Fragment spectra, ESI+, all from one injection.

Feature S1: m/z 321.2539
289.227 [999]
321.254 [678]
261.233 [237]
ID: C19H33N2O2+; most likely C19H32N2O2 as [M+H]+. No structure assigned. It comes off at 595 s.
Fragment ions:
261.233 C17H29N2+ (loss of C2H4O2)
289.227 C18H29N2O+ (loss of CH4O)
321.254 C19H33N2O2+ precursor

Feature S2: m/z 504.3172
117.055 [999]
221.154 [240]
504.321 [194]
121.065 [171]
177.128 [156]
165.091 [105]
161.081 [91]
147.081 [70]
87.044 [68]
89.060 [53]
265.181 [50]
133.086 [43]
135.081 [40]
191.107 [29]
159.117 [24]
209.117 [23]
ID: C25H46NO9+; most likely C25H42O9 as [M+NH4]+. No structure assigned. It comes off at 596 s.
Fragment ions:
87.044 C4H7O2+
89.060 C4H9O2+
117.055 C5H9O3+
121.065 C8H9O+
133.086 C6H13O3+
135.081 C9H11O+
147.081 C10H11O+
161.081 C7H13O4+
165.091 C10H13O2+
177.128 C12H17O+
221.154 C14H21O2+
265.181 C16H25O3+
504.321 C25H46NO9+ precursor

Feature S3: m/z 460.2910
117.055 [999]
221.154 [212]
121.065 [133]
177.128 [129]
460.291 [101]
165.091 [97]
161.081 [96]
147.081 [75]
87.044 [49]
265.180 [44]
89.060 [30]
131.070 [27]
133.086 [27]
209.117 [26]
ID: C23H42NO8+; most likely C23H38O8 as [M+NH4]+. No structure assigned. It comes off at 596 s.
Fragment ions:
87.044 C4H7O2+
117.055 C5H9O3+
121.065 C8H9O+
147.081 C10H11O+
161.081 C7H13O4+
165.091 C10H13O2+
177.128 C12H17O+
221.154 C14H21O2+
265.180 C16H25O3+
460.291 C23H42NO8+ precursor

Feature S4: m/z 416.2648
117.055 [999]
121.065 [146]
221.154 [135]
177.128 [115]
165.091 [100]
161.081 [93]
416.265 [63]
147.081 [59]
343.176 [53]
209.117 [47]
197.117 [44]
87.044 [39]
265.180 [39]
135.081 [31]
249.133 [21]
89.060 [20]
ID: C21H38NO7+; most likely C21H34O7 as [M+NH4]+. No structure assigned. Likely class: Phenol ethers. It comes off at 599 s.
Fragment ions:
117.055 C5H9O3+
121.065 C8H9O+
147.081 C10H11O+
161.081 C7H13O4+
165.091 C10H13O2+
177.128 C12H17O+
197.117 C11H17O3+
209.117 C12H17O3+
221.154 C14H21O2+
343.176 C17H27O7+ (loss of C4H11N)
416.265 C21H38NO7+ precursor

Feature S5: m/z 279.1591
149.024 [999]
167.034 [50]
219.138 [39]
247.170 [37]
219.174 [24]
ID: Tentative: Dibutyl phthalate (C16H22O4, [M+H]+), CCCCOC(=O)c1ccccc1C(=O)OCCCC, or a close isomer. It comes off at 609 s.
Fragment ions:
149.024 C8H5O3+

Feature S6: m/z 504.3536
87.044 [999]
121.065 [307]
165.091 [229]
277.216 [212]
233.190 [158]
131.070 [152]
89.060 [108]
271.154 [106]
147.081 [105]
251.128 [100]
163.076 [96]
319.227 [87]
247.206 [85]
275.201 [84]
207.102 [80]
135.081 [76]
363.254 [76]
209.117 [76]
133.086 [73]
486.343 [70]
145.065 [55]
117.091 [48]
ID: C26H50NO8+; most likely C26H46O8 as [M+NH4]+. No structure assigned. It comes off at 610 s.
Fragment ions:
87.044 C4H7O2+
89.060 C4H9O2+
117.091 C6H13O2+
121.065 C8H9O+
131.070 C6H11O3+
133.086 C6H13O3+
135.081 C9H11O+
145.065 C10H9O+
147.081 C10H11O+
163.076 C10H11O2+
165.091 C10H13O2+
207.102 C12H15O3+
209.117 C12H17O3+
233.190 C16H25O+
247.206 C17H27O+
251.128 C14H19O4+
271.154 C14H23O5+
275.201 C18H27O2+
277.216 C18H29O2+
486.343 C26H48NO7+ (loss of H2O)

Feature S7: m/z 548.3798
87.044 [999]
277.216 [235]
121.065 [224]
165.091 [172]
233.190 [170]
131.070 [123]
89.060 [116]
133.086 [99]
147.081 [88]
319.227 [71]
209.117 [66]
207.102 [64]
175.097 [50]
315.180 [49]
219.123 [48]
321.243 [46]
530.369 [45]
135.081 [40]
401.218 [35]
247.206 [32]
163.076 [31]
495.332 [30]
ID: C28H54NO9+; most likely C28H50O9 as [M+NH4]+. No structure assigned. It comes off at 610 s.
Fragment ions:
87.044 C4H7O2+
89.060 C4H9O2+
121.065 C8H9O+
131.070 C6H11O3+
133.086 C6H13O3+
135.081 C9H11O+
147.081 C10H11O+
165.091 C10H13O2+
175.097 C8H15O4+
207.102 C12H15O3+
209.117 C12H17O3+
219.123 C10H19O5+
233.190 C16H25O+
277.216 C18H29O2+
315.180 C16H27O6+
530.369 C28H52NO8+ (loss of H2O)

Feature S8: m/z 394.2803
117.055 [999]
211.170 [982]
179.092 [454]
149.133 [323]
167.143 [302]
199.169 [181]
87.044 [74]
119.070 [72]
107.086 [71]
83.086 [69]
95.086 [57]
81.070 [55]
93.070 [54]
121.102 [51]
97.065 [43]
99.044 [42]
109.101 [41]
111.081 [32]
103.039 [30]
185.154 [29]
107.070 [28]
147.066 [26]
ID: C19H40NO7+; most likely C19H36O7 as [M+NH4]+. No structure assigned. It comes off at 616 s.
Fragment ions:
81.070 C6H9+
83.086 C6H11+
87.044 C4H7O2+
93.070 C7H9+
95.086 C7H11+
97.065 C6H9O+
99.044 C5H7O2+
107.086 C8H11+
109.101 C8H13+
117.055 C5H9O3+
119.070 C5H11O3+
121.102 C9H13+
149.133 C11H17+
167.143 C11H19O+
179.092 C7H15O5+
199.169 C12H23O2+
211.170 C13H23O2+

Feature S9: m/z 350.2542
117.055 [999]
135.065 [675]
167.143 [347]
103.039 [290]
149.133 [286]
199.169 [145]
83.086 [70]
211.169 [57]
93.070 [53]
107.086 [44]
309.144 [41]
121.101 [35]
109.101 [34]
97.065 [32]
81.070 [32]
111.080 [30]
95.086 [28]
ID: C17H36NO6+; most likely C17H32O6 as [M+NH4]+. No structure assigned. It comes off at 617 s.
Fragment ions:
83.086 C6H11+
93.070 C7H9+
103.039 C4H7O3+
107.086 C8H11+
117.055 C5H9O3+
135.065 C5H11O4+
149.133 C11H17+
167.143 C11H19O+
199.169 C12H23O2+

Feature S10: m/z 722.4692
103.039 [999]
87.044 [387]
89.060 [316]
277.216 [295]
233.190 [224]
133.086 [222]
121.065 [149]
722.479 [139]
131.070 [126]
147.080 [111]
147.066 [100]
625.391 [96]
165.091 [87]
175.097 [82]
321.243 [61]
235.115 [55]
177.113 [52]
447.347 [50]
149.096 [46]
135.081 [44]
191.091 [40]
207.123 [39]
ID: C36H68NO13+; most likely C36H64O13 as [M+NH4]+. No structure assigned. It comes off at 619 s.
Possible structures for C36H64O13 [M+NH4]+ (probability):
CC(C)(C)CC(C)(C)c1ccc(OCCOCCOCCOCCOCCOCCOCCOCCOCCOCCOCC(=O)O)cc1, p=0.49
CCCCCCCCc1ccc(OCCOCCOCCOCCOCCOCCOCCOCCOCCOCCOCC(=O)O)cc1, p=0.27
none of these, p=0.24
Fragment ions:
87.044 C4H7O2+
89.060 C4H9O2+
103.039 C4H7O3+
121.065 C8H9O+
131.070 C6H11O3+
133.086 C6H13O3+
135.081 C9H11O+
147.066 C6H11O4+
147.080 C10H11O+
149.096 C10H13O+
165.091 C10H13O2+
175.097 C8H15O4+
177.113 C8H17O4+
191.091 C8H15O5+
233.190 C16H25O+
277.216 C18H29O2+
321.243 C20H33O3+

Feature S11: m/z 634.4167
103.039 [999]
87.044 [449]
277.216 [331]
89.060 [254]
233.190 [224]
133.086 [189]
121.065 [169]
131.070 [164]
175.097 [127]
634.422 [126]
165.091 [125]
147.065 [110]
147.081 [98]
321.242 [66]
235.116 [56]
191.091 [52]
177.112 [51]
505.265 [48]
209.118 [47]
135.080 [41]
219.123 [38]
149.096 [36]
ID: C32H60NO11+; most likely C32H56O11 as [M+NH4]+. No structure assigned. Likely class: Benzene and substituted derivatives. It comes off at 621 s.
Possible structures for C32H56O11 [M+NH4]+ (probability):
CC(C)(C)CC(C)(C)c1ccc(OCCOCCOCCOCCOCCOCCOCCOCCOCC(=O)O)cc1 (in silico), p=0.09
CCCCCCCCc1ccccc1OCCOCCOCCOCCOCCOCCOCCOCCOCC(=O)O, p=0.06
CCCCCCCCc1ccc(OCCOCCOCCOCCOCCOCCOCCOCCOCC(=O)O)cc1, p=0.03
none of these, p=0.82
Fragment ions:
87.044 C4H7O2+
89.060 C4H9O2+
103.039 C4H7O3+
121.065 C8H9O+
131.070 C6H11O3+
133.086 C6H13O3+
135.080 C9H11O+
147.065 C6H11O4+
147.081 C10H11O+
165.091 C10H13O2+
175.097 C8H15O4+
177.112 C8H17O4+
191.091 C8H15O5+
209.118 C12H17O3+
233.190 C16H25O+
277.216 C18H29O2+
321.242 C20H33O3+
505.265 C24H41O11+
634.422 C32H60NO11+ precursor

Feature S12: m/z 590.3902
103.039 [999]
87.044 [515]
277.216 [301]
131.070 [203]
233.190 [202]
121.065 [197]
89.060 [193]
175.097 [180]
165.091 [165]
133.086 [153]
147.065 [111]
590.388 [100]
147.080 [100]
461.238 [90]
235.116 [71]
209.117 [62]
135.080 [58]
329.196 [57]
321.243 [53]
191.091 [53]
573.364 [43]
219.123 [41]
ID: C30H56NO10+; most likely C30H52O10 as [M+NH4]+. No structure assigned. It comes off at 621 s.
Possible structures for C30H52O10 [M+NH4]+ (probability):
CC(C)(C)CC(C)(C)c1ccc(OCCOCCOCCOCCOCCOCCOCCOCC(=O)O)cc1 (in silico), p=0.18
CCCCCCCCc1ccc(OCCOCCOCCOCCOCCOCCOCCOCC(=O)O)cc1, p=0.07
none of these, p=0.75
Fragment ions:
87.044 C4H7O2+
89.060 C4H9O2+
103.039 C4H7O3+
121.065 C8H9O+
131.070 C6H11O3+
133.086 C6H13O3+
135.080 C9H11O+
147.065 C6H11O4+
147.080 C10H11O+
165.091 C10H13O2+
175.097 C8H15O4+
191.091 C8H15O5+
209.117 C12H17O3+
219.123 C10H19O5+
233.190 C16H25O+
277.216 C18H29O2+
321.243 C20H33O3+
329.196 C17H29O6+
461.238 C22H37O10+
573.364 C30H53O10+ (loss of NH3)
590.388 C30H56NO10+ precursor

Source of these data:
Source given for the study: environmental samples
Instrument: Q Exactive
Study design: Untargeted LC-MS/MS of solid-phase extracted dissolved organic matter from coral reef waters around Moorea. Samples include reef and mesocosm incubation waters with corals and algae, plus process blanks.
Extract: solid-phase extraction (PPL)
Setting: coral reef, Moorea
Material: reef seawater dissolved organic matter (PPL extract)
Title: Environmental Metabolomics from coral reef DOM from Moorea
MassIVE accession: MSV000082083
